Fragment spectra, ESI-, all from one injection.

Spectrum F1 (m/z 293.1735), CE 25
193.158  6 = C13H21O- | 220.145  20 = C14H20O2-• | 221.153  79 = C14H21O2- (loss of C3H4O2) | 226.038  4 | 229.764  6 |
233.094  3 | 236.104  100 = C13H16O4-• | 236.131  5 | 293.174  28 = C17H25O4- precursor
-> Ion C17H25O4-, likely [M-H]- of C17H26O4; structure open. Estimated probability 0.98. RT 594 s.
Possible structures for C17H26O4 [M-H]- (probability): CC(C)(C)C1=CC(O)(CCC(=O)O)C=C(C(C)(C)C)C1=O 36% | CCOC(=O)C1=CC(O)(C(C)(C)C)C(=O)C(C(C)(C)C)=C1 4% | (3,5-ditert-butyl-4-hydroxyphenyl) 3-hydroxypropanoate, CC(C)(C)c1cc(OC(=O)CCO)cc(C(C)(C)C)c1O 4% | something else 56%

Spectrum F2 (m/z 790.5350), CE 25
140.010  10 = C6H4O4-• | 144.891  5 | 152.995  4 = C3H6O5P- | 196.037  7 = C5H11NO5P- | 229.195  8 = C17H25- |
283.235  21 | 283.262  67 = C18H35O2- | 327.230  100 = C22H31O2- | 434.879  5 | 480.306  17 = C23H47NO7P- |
790.535  47 = C45H77NO8P- precursor
-> PE 18:0_22:6, C45H78NO8P, [M-H]-; phosphatidylethanolamine by its class-specific fragments. RT 622 s.

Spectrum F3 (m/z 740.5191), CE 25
99.127  9 | 151.083  10 | 169.996  11 | 170.821  10 | 255.231  30 = C16H31O2- |
262.188  8 | 277.215  41 = C18H29O2- | 279.232  77 = C18H31O2- | 281.246  31 = C18H33O2- | 283.262  16 = C18H35O2- |
305.246  100 = C20H33O2- | 323.660  9 | 740.519  38 = C41H75NO8P- precursor
-> Ion C41H75NO8P-, likely [M-H]- of C41H76NO8P; structure open. Estimated probability 0.97. RT 603 s.

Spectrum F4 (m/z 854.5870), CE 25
168.042  6 = C4H11NO4P- | 255.231  9 = C16H31O2- | 259.241  7 = C19H31- | 281.247  20 = C18H33O2- | 283.262  41 = C18H35O2- |
303.193  6 | 303.231  100 = C20H31O2- | 305.247  53 = C20H33O2- | 331.263  18 | 426.126  3 |
508.339  7 | 567.150  4 | 794.405  5 | 794.566  72 = C45H81NO8P- (loss of C2H4O2)
-> Level 3: PC 38:4 | C46H84NO8P | [M+HCOO]-. RT 600 s.

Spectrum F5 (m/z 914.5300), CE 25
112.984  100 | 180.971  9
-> Unassigned. RT 603 s.

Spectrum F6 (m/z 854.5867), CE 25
259.241  6 = C19H31- | 283.262  37 = C18H35O2- | 303.231  100 = C20H31O2- | 508.337  10 = C25H51NO7P- | 794.566  46 = C45H81NO8P- (loss of C2H4O2)
-> Level 3: PC 18:0_20:4 | C46H84NO8P | [M+HCOO]-. RT 621 s.

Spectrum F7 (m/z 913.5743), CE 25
152.994  9 | 168.035  4 | 223.001  5 | 229.838  7 | 241.010  27 = C6H10O8P- |
297.040  6 | 303.231  35 = C20H31O2- | 305.084  4 | 311.294  32 | 421.482  4 |
447.282  19 | 609.338  10 = C29H54O11P- | 658.554  4 | 913.578  100 = C49H86O13P- precursor
-> Fragments are those of a phosphatidylinositol. Mass fits PI 20:0_20:4, C49H87O13P, as [M-H]-. Double-bond positions are not determined. RT 608 s.

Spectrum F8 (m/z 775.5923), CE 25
168.041  12 = C8H8O4-• | 715.571  100 = C40H80N2O6P- (loss of C2H4O2) | 715.718  3
-> sphingomyelin; SM 36:1;O2; C41H83N2O6P; [M+HCOO]-. RT 610 s.

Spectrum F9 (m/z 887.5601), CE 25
79.965  3 | 96.958  4 | 110.931  5 | 152.994  7 = C3H6O5P- | 182.821  3 |
222.998  4 | 241.010  24 = C6H10O8P- | 283.263  28 = C18H35O2- | 305.247  28 = C20H33O2- | 419.253  18 = C21H40O6P- |
581.309  9 | 644.671  4 | 887.559  100 = C47H84O13P- precursor
-> [M-H]- of PI 18:0_20:3, C47H85O13P (rule-based lipid annotation). Chain lengths come from the fragments; sn-positions and double-bond positions are open. RT 596 s.

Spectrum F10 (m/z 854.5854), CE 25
259.241  5 = C19H31- | 283.262  36 = C18H35O2- | 303.231  100 = C20H31O2- | 305.247  5 = C20H33O2- | 508.337  7 = C25H51NO7P- |
794.564  52 = C45H81NO8P- (loss of C2H4O2)
-> Level 3: PC 18:0_20:4 | C46H84NO8P | [M+HCOO]-. RT 607 s.

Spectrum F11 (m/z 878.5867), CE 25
168.040  5 | 224.066  4 | 229.195  3 | 232.796  4 | 283.236  19 |
283.262  55 = C18H35O2- | 327.231  100 = C22H31O2- | 490.331  5 | 508.338  19 | 818.567  70 = C47H81NO8P- (loss of C2H4O2)
-> Lipid: PC 18:0_22:6 (C48H84NO8P, [M+HCOO]-). RT 602 s.

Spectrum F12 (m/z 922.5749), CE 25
112.984  100 = C2H2NaO4-
-> The ion is C48H86NNaO12P-. This ion alone may not settle the call. Estimated probability 0.94. RT 610 s.

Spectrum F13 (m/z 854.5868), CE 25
255.231  37 = C16H31O2- | 303.231  4 = C20H31O2- | 305.247  8 | 331.262  100 = C22H35O2- | 480.306  8 = C23H47NO7P- |
794.566  52 = C45H81NO8P- (loss of C2H4O2)
-> phosphatidylcholine; PC 16:0_22:4; C46H84NO8P; [M+HCOO]-. RT 593 s.

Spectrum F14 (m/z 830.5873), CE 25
255.231  3 | 279.231  100 = C18H31O2- | 281.246  10 = C18H33O2- | 283.262  34 = C18H35O2- | 307.262  8 = C20H35O2- |
508.336  5 = C25H51NO7P- | 770.566  49 = C43H81NO8P- (loss of C2H4O2)
-> [M+HCOO]- of PC 18:0_18:2, C44H84NO8P (rule-based lipid annotation). Chain lengths come from the fragments; sn-positions and double-bond positions are open. RT 621 s.

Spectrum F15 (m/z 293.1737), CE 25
109.856  3 | 144.893  4 | 156.175  4 | 176.209  3 | 193.160  4 |
220.146  17 = C14H20O2-• | 221.153  77 = C14H21O2- (loss of C3H4O2) | 236.104  100 = C13H16O4-• | 249.183  6 | 278.765  3 |
293.175  25 = C17H25O4- precursor
-> Ion C17H25O4-, likely [M-H]- of C17H26O4; structure open. Estimated probability 0.98. RT 616 s.
Possible structures for C17H26O4 [M-H]- (probability): CC(C)(C)C1=CC(O)(CCC(=O)O)C=C(C(C)(C)C)C1=O 36% | CCOC(=O)C1=CC(O)(C(C)(C)C)C(=O)C(C(C)(C)C)=C1 4% | (3,5-ditert-butyl-4-hydroxyphenyl) 3-hydroxypropanoate, CC(C)(C)c1cc(OC(=O)CCO)cc(C(C)(C)C)c1O 4% | something else 56%

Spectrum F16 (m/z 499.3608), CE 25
125.095  100 = C8H13O- | 168.029  7 | 187.096  61 = C9H15O4- | 197.200  7 | 229.768  6 |
243.122  41 = C12H19O5- | 255.231  97 = C16H31O2- | 261.133  64 = C12H21O6- | 280.859  6 | 499.363  55 = C28H51O7- precursor
-> The ion is C28H51O7-. Estimated probability 1.00. RT 617 s.

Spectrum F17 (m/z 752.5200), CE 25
79.924  4 | 259.242  8 = C19H31- | 269.247  33 = C17H33O2- | 283.261  10 = C18H35O2- | 284.268  7 |
303.231  100 = C20H31O2- | 304.234  16 | 466.295  8 | 752.528  22
-> Ion C42H75NO8P-, likely [M-H]- of C42H76NO8P; structure open. Estimated probability 0.98. RT 602 s.

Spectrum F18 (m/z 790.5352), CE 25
140.010  5 = C2H7NO4P- | 259.241  7 = C19H31- | 281.247  29 = C18H33O2- | 283.263  5 | 285.257  11 = C21H33- |
303.231  100 = C20H31O2- | 303.270  5 | 327.230  9 = C22H31O2- | 329.246  50 = C22H33O2- | 418.270  5 = C21H41NO5P- |
436.280  12 = C21H43NO6P- | 478.290  4 = C23H45NO7P- | 722.509  44 = C41H73NO7P- (loss of C4H4O) | 790.531  14 = C45H77NO8P- precursor
-> Ion C45H77NO8P-, likely [M-H]- of C45H78NO8P; structure open. Estimated probability 0.97. RT 599 s.

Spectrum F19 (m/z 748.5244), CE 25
259.242  7 = C19H31- | 303.231  100 = C20H31O2- | 329.246  10 = C22H33O2- | 444.285  5 = C23H43NO5P- | 462.297  15 = C23H45NO6P- |
748.526  18 = C43H75NO7P- precursor
-> The ion is C43H75NO7P-. Estimated probability 1.00. RT 603 s.

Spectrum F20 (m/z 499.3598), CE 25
110.928  7 | 125.095  95 | 141.910  8 | 187.095  44 = C9H15O4- | 243.122  37 = C12H19O5- |
255.231  100 = C16H31O2- | 261.133  50 = C12H21O6- | 363.025  8 | 415.240  7 | 499.361  47 = C28H51O7- precursor
-> The ion is C28H51O7-. Estimated probability 1.00. RT 609 s.

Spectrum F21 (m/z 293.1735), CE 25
193.158  5 = C13H21O- | 220.145  19 = C14H20O2-• | 221.153  80 = C14H21O2- (loss of C3H4O2) | 236.103  100 = C13H16O4-• | 293.175  27 = C17H25O4- precursor
-> Ion C17H25O4-, likely [M-H]- of C17H26O4; structure open. Estimated probability 0.99. RT 608 s.
Possible structures for C17H26O4 [M-H]- (probability): CC(C)(C)C1=CC(O)(CCC(=O)O)C=C(C(C)(C)C)C1=O 37% | CCOC(=O)C1=CC(O)(C(C)(C)C)C(=O)C(C(C)(C)C)=C1 4% | (3,5-ditert-butyl-4-hydroxyphenyl) 3-hydroxypropanoate, CC(C)(C)c1cc(OC(=O)CCO)cc(C(C)(C)C)c1O 4% | something else 55%

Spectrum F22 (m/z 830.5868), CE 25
279.231  4 | 281.247  100 = C18H33O2- | 307.262  7 = C20H35O2- | 506.322  5 = C25H49NO7P- | 770.566  38 = C43H81NO8P- (loss of C2H4O2)
-> Lipid: PC 18:1_18:1 (C44H84NO8P, [M+HCOO]-). Chain lengths come from the fragments; sn-positions and double-bond positions are open. RT 614 s.

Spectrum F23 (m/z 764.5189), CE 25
84.962  14 | 255.231  16 = C16H31O2- | 281.246  26 = C18H33O2- | 288.696  15 | 303.230  100 = C20H31O2- |
329.249  22 | 720.170  16 | 764.522  22 = C43H75NO8P- precursor
-> Ion C43H75NO8P-, likely [M-H]- of C43H76NO8P; structure open. Estimated probability 0.97. RT 611 s.

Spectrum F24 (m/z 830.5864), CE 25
281.247  100 = C18H33O2- | 506.320  5 = C25H49NO7P- | 770.564  36 = C43H81NO8P- (loss of C2H4O2)
-> Fragments are those of a phosphatidylcholine. Mass fits PC 18:1_18:1, C44H84NO8P, as [M+HCOO]-. RT 608 s.

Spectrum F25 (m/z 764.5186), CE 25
78.892  10 | 90.935  13 | 201.178  14 | 202.115  13 | 255.232  45 = C16H31O2- |
281.247  47 = C18H33O2- | 303.230  100 = C20H31O2- | 326.174  12 = C20H24NO3- | 329.248  57 | 495.273  14 = C26H42NO6P-• |
613.473  12 | 764.522  45 = C43H75NO8P- precursor
-> Ion C43H75NO8P-, likely [M-H]- of C43H76NO8P; structure open. Estimated probability 0.96. RT 603 s.

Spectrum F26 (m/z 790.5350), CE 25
140.010  6 = C2H7NO4P- | 196.036  4 = C5H11NO5P- | 229.194  7 = C17H25- | 283.235  17 | 283.268  64 |
327.231  100 = C22H31O2- | 462.294  4 | 480.306  17 = C23H47NO7P- | 790.534  39 = C45H77NO8P- precursor
-> Ion C45H77NO8P-, likely [M-H]- of C45H78NO8P; structure open. Estimated probability 1.00. RT 609 s.

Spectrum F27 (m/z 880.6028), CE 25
242.145  4 | 283.261  14 = C18H35O2- | 303.231  100 = C20H31O2- | 309.279  37 | 313.310  5 = C20H41O2- |
329.246  27 = C22H33O2- | 357.275  6 | 444.914  6 | 508.341  5 | 509.344  5 = C29H49O7- |
534.351  8 = C27H53NO7P- | 820.583  61
-> phosphatidylcholine; PC 40:5; C48H86NO8P; [M+HCOO]-. RT 611 s.

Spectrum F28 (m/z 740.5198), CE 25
90.900  4 | 140.010  4 | 196.036  6 = C5H11NO5P- | 255.231  33 = C16H31O2- | 277.215  37 = C18H29O2- |
279.231  50 = C18H31O2- | 281.247  21 = C18H33O2- | 283.263  14 | 305.246  100 = C20H33O2- | 305.286  5 |
452.276  4 = C21H43NO7P- | 740.518  37 = C41H75NO8P- precursor
-> Level 3: PE 36:3 | C41H76NO8P | [M-H]-. RT 596 s.

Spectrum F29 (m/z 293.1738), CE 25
204.185  4 | 220.144  17 = C14H20O2-• | 221.153  76 = C14H21O2- (loss of C3H4O2) | 236.104  100 = C13H16O4-• | 249.184  4 = C16H25O2- (loss of CO2) |
293.174  34 = C17H25O4- precursor
-> Ion C17H25O4-, likely [M-H]- of C17H26O4; structure open. Estimated probability 0.99. RT 601 s.
Possible structures for C17H26O4 [M-H]- (probability): CC(C)(C)C1=CC(O)(CCC(=O)O)C=C(C(C)(C)C)C1=O 37% | CCOC(=O)C1=CC(O)(C(C)(C)C)C(=O)C(C(C)(C)C)=C1 4% | (3,5-ditert-butyl-4-hydroxyphenyl) 3-hydroxypropanoate, CC(C)(C)c1cc(OC(=O)CCO)cc(C(C)(C)C)c1O 4% | something else 55%

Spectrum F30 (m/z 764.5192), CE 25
140.010  7 = C2H7NO4P- | 196.036  6 = C5H11NO5P- | 231.211  4 = C17H27- | 255.231  50 = C16H31O2- | 281.247  18 = C18H33O2- |
283.262  9 = C18H35O2- | 285.257  23 = C21H33- | 301.216  15 | 303.231  44 = C20H31O2- | 329.246  100 = C22H33O2- |
427.415  3 | 452.274  13 = C21H43NO7P- | 478.292  4 | 764.519  43 = C43H75NO8P- precursor
-> Fragments are those of a phosphatidylethanolamine. Mass fits PE 38:5, C43H76NO8P, as [M-H]-. RT 595 s.

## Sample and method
Source: Mus musculus
Instrument: Thermo Q Exactive Plus Orbitrap
Sample metadata: genotype: wild type; treatment: high-fat diet; method: negative mode, reversed phase C18; time: 16 weeks; material: liver; chromatography: Reversed phase; ACQUITY UPLC CSH C18 (100 x 2.1mm,1.7um)
Title: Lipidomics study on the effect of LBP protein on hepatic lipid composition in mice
